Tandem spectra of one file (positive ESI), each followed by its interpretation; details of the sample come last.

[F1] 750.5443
    m/z 133.1026 I 0.047
    m/z 184.0730 I 1.000 C5H15NO4P+
    m/z 185.0755 I 0.152
    m/z 203.1789 I 0.083 C15H23+
    m/z 269.2233 I 0.068
    m/z 292.3001 I 0.077 C20H38N+
    m/z 327.2865 I 0.055
    m/z 361.2734 I 0.775 C23H37O3+
    m/z 362.2753 I 0.245
    m/z 387.2887 I 0.071 C25H39O3+
    m/z 390.2739 I 0.216 C20H41NO4P+
    m/z 391.2795 I 0.052
    m/z 609.5289 I 0.123
    m/z 610.5253 I 0.054
    m/z 611.4996 I 0.051
    m/z 613.5164 I 0.193 C40H69O4+ (loss of C3H8NO3P)
    m/z 614.5245 I 0.054 C36H73NO4P+ (loss of C7H4O3)
    m/z 747.6122 I 0.100
Annotation: The ion is C43H77NO7P+. Retention time: 9.6 min.

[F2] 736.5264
    m/z 86.0968 I 0.038
    m/z 93.0704 I 0.039
    m/z 119.0855 I 0.037
    m/z 133.1012 I 0.045 C10H13+
    m/z 159.1194 I 0.053
    m/z 184.0732 I 1.000 C5H15NO4P+
    m/z 185.0765 I 0.065
    m/z 201.1636 I 0.063 C15H21+
    m/z 280.3016 I 0.072
    m/z 293.2856 I 0.121
    m/z 359.2589 I 0.940
    m/z 360.2607 I 0.212
    m/z 378.2787 I 0.188 C26H36NO+
    m/z 595.5145 I 0.056
    m/z 596.5164 I 0.047 C36H71NO3P+ (loss of C6H4O4)
    m/z 597.5180 I 0.093
    m/z 598.5233 I 0.043
    m/z 734.5749 I 0.047
Annotation: The ion is C42H75NO7P+. Class: Glycerophospholipids. Retention time: 9.6 min.

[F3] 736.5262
    m/z 109.1010 I 0.039
    m/z 119.0844 I 0.056 C9H11+
    m/z 135.1200 I 0.038
    m/z 149.1354 I 0.037
    m/z 184.0729 I 1.000 C5H15NO4P+
    m/z 185.0757 I 0.050
    m/z 280.3028 I 0.077
    m/z 293.2853 I 0.143
    m/z 328.2676 I 0.035
    m/z 359.2588 I 0.586
    m/z 360.2617 I 0.186
    m/z 361.2646 I 0.041
    m/z 378.2745 I 0.131 C19H41NO4P+
    m/z 379.2829 I 0.040 C23H39O4+
    m/z 595.5060 I 0.065 C40H67O3+ (loss of C2H8NO4P)
    m/z 596.5187 I 0.039
    m/z 597.5204 I 0.080 C40H69O3+ (loss of C2H6NO4P)
    m/z 734.5775 I 0.051
Annotation: The ion is C42H75NO7P+. Class: Glycerophospholipids. Retention time: 9.6 min.

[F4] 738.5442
    m/z 93.0700 I 0.053 C7H9+
    m/z 107.0831 I 0.059
    m/z 184.0722 I 1.000 C5H15NO4P+
    m/z 185.0778 I 0.086
    m/z 280.3033 I 0.084
    m/z 293.2845 I 0.224
    m/z 294.2839 I 0.047
    m/z 337.2710 I 0.051 C21H37O3+
    m/z 359.2583 I 0.355 C23H35O3+
    m/z 360.2601 I 0.126
    m/z 361.2744 I 0.543
    m/z 362.2750 I 0.180
    m/z 378.2819 I 0.175
    m/z 379.2764 I 0.073
    m/z 597.5244 I 0.219 C40H69O3+ (loss of C2H8NO4P)
    m/z 598.5271 I 0.166 C36H73NO3P+ (loss of C6H4O4)
    m/z 599.5433 I 0.048
    m/z 601.5140 I 0.201 C39H69O4+ (loss of C3H8NO3P)
Annotation: The ion is C42H77NO7P+. Class: Glycerophospholipids. Retention time: 9.9 min.

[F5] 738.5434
    m/z 95.0859 I 0.086 C7H11+
    m/z 109.1047 I 0.076
    m/z 135.1180 I 0.081
    m/z 175.1291 I 0.068
    m/z 184.0730 I 1.000 C5H15NO4P+
    m/z 280.3003 I 0.126 C19H38N+
    m/z 293.2806 I 0.090
    m/z 359.2567 I 0.353 C23H35O3+
    m/z 360.2632 I 0.086 C19H39NO3P+
    m/z 361.2726 I 0.864 C23H37O3+
    m/z 362.2756 I 0.260
    m/z 378.2757 I 0.205 C19H41NO4P+
    m/z 379.2836 I 0.075 C23H39O4+
    m/z 555.5251 I 0.080
    m/z 597.5238 I 0.240 C40H69O3+ (loss of C2H8NO4P)
    m/z 598.5163 I 0.092 C39H68NO3+ (loss of C3H9O4P)
    m/z 601.5222 I 0.229
    m/z 602.5236 I 0.086
Annotation: The ion is C42H77NO7P+. Class: Glycerophospholipids. Retention time: 9.9 min.

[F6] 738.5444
    m/z 121.1027 I 0.072
    m/z 131.0834 I 0.073
    m/z 133.1024 I 0.065
    m/z 135.1167 I 0.051 C10H15+
    m/z 184.0735 I 1.000 C5H15NO4P+
    m/z 280.2997 I 0.082 C19H38N+
    m/z 293.2845 I 0.130
    m/z 359.2171 I 0.060 C15H36O7P+
    m/z 359.2587 I 0.490
    m/z 360.2607 I 0.160
    m/z 361.2746 I 0.956 C26H35N+•
    m/z 362.2792 I 0.238
    m/z 378.2736 I 0.191 C19H41NO4P+
    m/z 379.2707 I 0.071
    m/z 597.5248 I 0.221 C40H69O3+ (loss of C2H8NO4P)
    m/z 598.4914 I 0.054 C35H69NO4P+ (loss of C7H8O3)
    m/z 598.5323 I 0.084 C36H73NO3P+ (loss of C6H4O4)
    m/z 601.5157 I 0.135 C39H69O4+ (loss of C3H8NO3P)
Annotation: The ion is C42H77NO7P+. Class: Glycerophospholipids. Retention time: 10.0 min.

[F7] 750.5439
    m/z 119.0838 I 0.053
    m/z 131.0851 I 0.069 C10H11+
    m/z 145.1014 I 0.050 C11H13+
    m/z 184.0729 I 0.306 C5H15NO4P+
    m/z 185.0754 I 0.051
    m/z 201.1651 I 0.050
    m/z 294.3160 I 0.097
    m/z 307.2986 I 0.127 C21H39O+
    m/z 359.2575 I 1.000 C23H35O3+
    m/z 360.2607 I 0.260
    m/z 361.2730 I 0.235 C23H37O3+
    m/z 362.2781 I 0.062
    m/z 390.2780 I 0.052 C27H36NO+
    m/z 392.2918 I 0.255
    m/z 393.2959 I 0.054
    m/z 609.5263 I 0.141
    m/z 610.5258 I 0.060
    m/z 613.5203 I 0.113
Annotation: The ion is C43H77NO7P+. Class: Glycerophospholipids. Retention time: 10.0 min.

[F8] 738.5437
    m/z 93.0705 I 0.040 C7H9+
    m/z 107.0856 I 0.047 C8H11+
    m/z 119.0853 I 0.048 C9H11+
    m/z 129.0542 I 0.040 C6H9O3+
    m/z 135.1176 I 0.042
    m/z 175.1474 I 0.042 C13H19+
    m/z 184.0738 I 0.133
    m/z 203.1798 I 0.095
    m/z 269.2251 I 0.040 C20H29+
    m/z 280.2989 I 0.092 C19H38N+
    m/z 293.2818 I 0.140 C20H37O+
    m/z 359.2591 I 0.057
    m/z 361.2733 I 1.000 C23H37O3+
    m/z 362.2767 I 0.273
    m/z 363.2803 I 0.040
    m/z 378.2771 I 0.232
    m/z 379.2819 I 0.042
    m/z 597.5255 I 0.119
Annotation: The ion is C42H77NO7P+. Class: Glycerophospholipids. Retention time: 10.1 min.

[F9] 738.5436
    m/z 93.0701 I 0.040 C7H9+
    m/z 95.0847 I 0.042 C7H11+
    m/z 107.0849 I 0.041 C8H11+
    m/z 119.0856 I 0.044 C9H11+
    m/z 121.1016 I 0.044 C9H13+
    m/z 133.1008 I 0.040
    m/z 184.0739 I 0.047
    m/z 203.1793 I 0.112 C15H23+
    m/z 269.2245 I 0.040 C20H29+
    m/z 280.2979 I 0.093 C19H38N+
    m/z 293.2830 I 0.129 C20H37O+
    m/z 330.2783 I 0.047 C22H36NO+
    m/z 361.2732 I 1.000 C23H37O3+
    m/z 362.2766 I 0.260
    m/z 378.2762 I 0.235
    m/z 379.2797 I 0.041
    m/z 597.5216 I 0.126 C40H69O3+ (loss of C2H8NO4P)
    m/z 598.5248 I 0.054
Annotation: Tentative composition C42H77NO7P+. Retention time: 10.1 min.

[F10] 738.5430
    m/z 119.0846 I 0.047 C9H11+
    m/z 121.1015 I 0.040
    m/z 133.1007 I 0.042 C10H13+
    m/z 147.1165 I 0.037
    m/z 184.0729 I 0.060 C5H15NO4P+
    m/z 203.1794 I 0.105 C15H23+
    m/z 269.2256 I 0.046 C20H29+
    m/z 280.2995 I 0.104 C19H38N+
    m/z 293.2838 I 0.157 C20H37O+
    m/z 294.2878 I 0.036
    m/z 330.2783 I 0.066 C22H36NO+
    m/z 361.2735 I 1.000 C23H37O3+
    m/z 362.2777 I 0.292
    m/z 378.2764 I 0.235
    m/z 379.2794 I 0.052
    m/z 452.3129 I 0.045 C22H47NO6P+
    m/z 597.5251 I 0.132
    m/z 598.5236 I 0.053
Annotation: The ion is C42H77NO7P+. Class: Glycerophospholipids. Retention time: 10.2 min.

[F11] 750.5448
    m/z 91.0543 I 0.074 C7H7+
    m/z 93.0685 I 0.070
    m/z 129.0531 I 0.064
    m/z 147.1152 I 0.061
    m/z 184.0724 I 0.475 C5H15NO4P+
    m/z 185.0756 I 0.067
    m/z 294.3108 I 0.064
    m/z 307.3026 I 0.089
    m/z 359.2582 I 1.000 C23H35O3+
    m/z 360.2635 I 0.174
    m/z 361.2716 I 0.084 C23H37O3+
    m/z 363.2863 I 0.077 C23H39O3+
    m/z 392.2921 I 0.146
    m/z 393.2979 I 0.065
    m/z 607.5676 I 0.257 C42H73NO+•
    m/z 608.5646 I 0.079
    m/z 609.5223 I 0.098 C41H69O3+ (loss of C2H8NO4P)
    m/z 611.5369 I 0.086 C41H71O3+ (loss of C2H6NO4P)
Annotation: The ion is C43H77NO7P+. Class: Glycerophospholipids. Retention time: 10.6 min.

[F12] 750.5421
    m/z 81.0703 I 0.072 C6H9+
    m/z 121.1032 I 0.061
    m/z 131.0839 I 0.063
    m/z 184.0726 I 0.667 C5H15NO4P+
    m/z 201.1635 I 0.089 C15H21+
    m/z 307.2995 I 0.148 C21H39O+
    m/z 359.2584 I 1.000 C23H35O3+
    m/z 360.2604 I 0.210
    m/z 361.2678 I 0.128
    m/z 363.2876 I 0.153 C23H39O3+
    m/z 392.2925 I 0.288
    m/z 393.2947 I 0.078
    m/z 607.5672 I 0.421 C42H73NO+•
    m/z 608.5727 I 0.172
    m/z 609.5274 I 0.147
    m/z 611.5359 I 0.173 C41H71O3+ (loss of C2H6NO4P)
    m/z 747.6127 I 0.069
    m/z 748.5283 I 0.074
Annotation: The ion is C43H77NO7P+. Retention time: 10.6 min.

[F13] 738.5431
    m/z 93.0695 I 0.077 C7H9+
    m/z 119.0855 I 0.099 C9H11+
    m/z 121.1026 I 0.056
    m/z 131.0851 I 0.058 C10H11+
    m/z 133.1008 I 0.068 C10H13+
    m/z 184.0728 I 0.203 C5H15NO4P+
    m/z 203.1797 I 0.124 C15H23+
    m/z 269.2245 I 0.080 C20H29+
    m/z 280.2985 I 0.084 C19H38N+
    m/z 293.2845 I 0.182
    m/z 294.2852 I 0.055
    m/z 330.2795 I 0.067 C22H36NO+
    m/z 361.2737 I 1.000 C23H37O3+
    m/z 362.2781 I 0.290
    m/z 378.2778 I 0.223 C26H36NO+
    m/z 452.3093 I 0.054
    m/z 597.5242 I 0.147 C40H69O3+ (loss of C2H8NO4P)
    m/z 598.5295 I 0.051
Annotation: The ion is C42H77NO7P+. Class: Glycerophospholipids. Retention time: 10.7 min.

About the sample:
Source given for the study: food metagenome
Acquired on: maXis
This injection: method: C18 reverse phase, positive ESI, maXis Impact HD; material: food; extract: ethanol-water
Data set: GFOP - Food - Plate1-26;28
Tags: Food, Global FoodOmics, GFOP, Beverage
